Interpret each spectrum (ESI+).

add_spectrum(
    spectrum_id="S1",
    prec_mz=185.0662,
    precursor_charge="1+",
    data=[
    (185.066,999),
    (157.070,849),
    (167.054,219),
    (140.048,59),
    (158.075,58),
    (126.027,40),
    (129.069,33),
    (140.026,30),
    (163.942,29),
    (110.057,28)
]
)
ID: The ion is C6H9N4O3+. Possibly formed in the source. Confidence 0.94. Retention 24 s.
Peaks:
- 185.066 = C6H9N4O3+ precursor
- 157.070 = C5H9N4O2+

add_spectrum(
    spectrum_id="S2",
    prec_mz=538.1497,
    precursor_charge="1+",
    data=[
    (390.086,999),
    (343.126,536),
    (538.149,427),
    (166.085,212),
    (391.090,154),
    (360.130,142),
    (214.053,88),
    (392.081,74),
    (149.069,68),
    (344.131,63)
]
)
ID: Level 2: C23H27N3O10S | [M+H]+ | COc1ccc2[nH]c(S(=O)Cc3ncc(COC4OC(C(=O)O)C(O)C(O)C4O)c(OC)c3C)nc2c1 No standard was run, so an isomer is possible. Retention 149 s.
Peaks:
- 538.149 = C23H28N3O10S+ precursor
- 166.085 = C9H12NO2+
- 149.069 = C8H9N2O+

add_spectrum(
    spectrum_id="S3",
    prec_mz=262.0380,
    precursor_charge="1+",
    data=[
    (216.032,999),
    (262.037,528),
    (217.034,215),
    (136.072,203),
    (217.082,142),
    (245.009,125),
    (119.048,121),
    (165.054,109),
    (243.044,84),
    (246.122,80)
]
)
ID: C9H12NO6S+; most likely C9H11NO6S as [M+H]+. No structure assigned. Likely class: Carboxylic acids and derivatives. Confidence 0.94. Retention 23 s.
Peaks:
- 262.037 = C9H12NO6S+ precursor
- 245.009 = C9H9O6S+
- 216.032 = C8H10NO4S+
- 165.054 = C9H9O3+
- 119.048 = C8H7O+
Chance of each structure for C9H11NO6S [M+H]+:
- tyrosine O-sulfate, NC(Cc1ccc(OS(=O)(=O)O)cc1)C(=O)O (0.44)
- 2-amino-3-(2-sulfooxyphenyl)propanoic acid, NC(Cc1ccccc1OS(=O)(=O)O)C(=O)O (0.11)
- N-sulfotyrosine, O=C(O)C(Cc1ccc(O)cc1)NS(=O)(=O)O (0.03)
- not listed (0.42)

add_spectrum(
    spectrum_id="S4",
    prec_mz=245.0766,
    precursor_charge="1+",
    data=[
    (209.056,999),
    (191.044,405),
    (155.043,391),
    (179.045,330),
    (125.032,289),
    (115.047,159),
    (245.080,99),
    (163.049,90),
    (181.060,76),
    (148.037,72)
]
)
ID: Tentative: Pseudouridine (C9H12N2O6, [M+H]+), Oc1nc(O)ncc1C1OC(CO)C(O)C1O, or a close isomer. Class: Nucleosides, nucleotides, and analogues > Nucleoside and nucleotide analogues. Retention 17 s.
Peaks:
- 209.056 = C9H9N2O4+
- 191.044 = C9H7N2O3+
- 179.045 = C8H7N2O3+
- 163.049 = C8H7N2O2+
- 155.043 = C6H7N2O3+
- 148.037 = C8H6NO2+
- 125.032 = C5H5N2O2+

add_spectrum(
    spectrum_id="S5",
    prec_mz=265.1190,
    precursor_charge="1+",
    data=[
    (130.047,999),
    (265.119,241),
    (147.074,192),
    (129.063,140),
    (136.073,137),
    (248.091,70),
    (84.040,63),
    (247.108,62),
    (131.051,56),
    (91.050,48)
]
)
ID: [M+H]+, C13H16N2O4, N=C(O)CCC(N=C(O)Cc1ccccc1)C(=O)O, Phenylacetylglutamine [level 2]. Compound class: Organic acids and derivatives / Carboxylic acids and derivatives. Retention 131 s.
Peaks:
- 265.119 = C13H17N2O4+ precursor
- 248.091 = C13H14NO4+
- 247.108 = C13H15N2O3+
- 147.074 = C5H11N2O3+
- 136.073 = C8H10NO+ from *N=C(O)Cc1ccccc1
- 91.050 = C2H7N2O2+

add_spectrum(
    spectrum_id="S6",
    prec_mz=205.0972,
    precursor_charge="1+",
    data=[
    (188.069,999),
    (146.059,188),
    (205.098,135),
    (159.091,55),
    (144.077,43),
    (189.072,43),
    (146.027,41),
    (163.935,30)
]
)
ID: [M+H]+ of Tryptophan (C11H12N2O2); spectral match. NC(Cc1c[nH]c2ccccc12)C(=O)O Could also be O=C(O)CNCc1c[nH]c2ccccc12. (Organoheterocyclic compounds > Indoles and derivatives). Retention 78 s.
Peaks:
- 205.098 = C11H13N2O2+ precursor
- 188.069 = C11H10NO2+
- 159.091 = C10H11N2+
- 146.059 = C9H8NO+

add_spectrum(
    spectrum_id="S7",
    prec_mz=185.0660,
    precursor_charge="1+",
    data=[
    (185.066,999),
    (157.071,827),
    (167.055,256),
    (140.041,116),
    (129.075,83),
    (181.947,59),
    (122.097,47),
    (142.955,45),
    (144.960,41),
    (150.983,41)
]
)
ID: The ion is C6H9N4O3+. Possibly formed in the source. Confidence 0.96. Retention 25 s.
Peaks:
- 185.066 = C6H9N4O3+ precursor
- 167.055 = C6H7N4O2+
- 157.071 = C5H9N4O2+
- 129.075 = C4H9N4O+

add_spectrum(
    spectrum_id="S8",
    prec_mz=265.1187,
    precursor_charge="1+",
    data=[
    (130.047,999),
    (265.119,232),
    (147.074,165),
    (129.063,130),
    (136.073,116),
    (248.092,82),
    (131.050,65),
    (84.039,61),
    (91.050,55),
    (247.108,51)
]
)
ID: Phenylacetylglutamine, C13H16N2O4, [M+H]+, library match (level 2). SMILES N=C(O)CCC(N=C(O)Cc1ccccc1)C(=O)O. (Organic acids and derivatives / Carboxylic acids and derivatives). Retention 130 s.
Peaks:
- 265.119 = C13H17N2O4+ precursor
- 248.092 = C13H14NO4+
- 247.108 = C13H15N2O3+
- 147.074 = C5H11N2O3+
- 136.073 = C8H10NO+ from *N=C(O)Cc1ccccc1
- 91.050 = C2H7N2O2+

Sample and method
Species: Homo sapiens
Acquired on: maXis
Clinical group: healthy
Material: urine
Project: DrugMetabolism
